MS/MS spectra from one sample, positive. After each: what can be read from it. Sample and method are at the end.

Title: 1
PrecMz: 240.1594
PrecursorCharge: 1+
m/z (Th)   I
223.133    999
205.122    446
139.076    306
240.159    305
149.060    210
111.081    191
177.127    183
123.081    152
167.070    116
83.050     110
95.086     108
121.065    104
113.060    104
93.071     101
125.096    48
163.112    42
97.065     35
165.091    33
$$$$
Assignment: Fragment formulas: 223.133 C13H19O3+, 205.122 C13H17O2+, 177.127 C12H17O+, 139.076 C8H11O2+, 123.081 C8H11O+, 111.081 C7H11O+. The ion is C13H22NO3+. Confidence 1.00. RT 375 s.

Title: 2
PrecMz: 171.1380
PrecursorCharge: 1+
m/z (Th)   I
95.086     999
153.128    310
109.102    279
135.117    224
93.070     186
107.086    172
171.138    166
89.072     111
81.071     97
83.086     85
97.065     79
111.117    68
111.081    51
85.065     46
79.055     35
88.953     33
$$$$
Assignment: Peaks explained: 153.128 C10H17O+, 95.086 C7H11+. Ion C10H19O2+, likely [M+H]+ of C10H18O2; structure open. Confidence 0.99. RT 379 s.
Structure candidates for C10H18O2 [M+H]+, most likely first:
  0.21 3-propan-2-ylheptane-2,6-dione, CC(=O)CCC(C(C)=O)C(C)C
  0.08 delta-Decalactone, CCCCCC1CCCC(=O)O1
  0.04 decane-2,9-dione, CC(=O)CCCCCCC(C)=O
  0.67 something else

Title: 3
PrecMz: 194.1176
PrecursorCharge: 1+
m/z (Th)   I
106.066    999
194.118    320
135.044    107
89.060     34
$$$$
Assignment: Main product ions: 135.044 C8H7O2+, 106.066 C7H8N+. Ion C11H16NO2+, likely [M+H]+ of C11H15NO2; structure open. Confidence 0.99. RT 380 s.

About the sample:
Source given for the study: environmental samples
Acquired on: Q Exactive
This injection: method: acidic mobile phase; material: seawater dissolved organic matter; setting: surface seawater, pier
Data set: 2D-DOM I
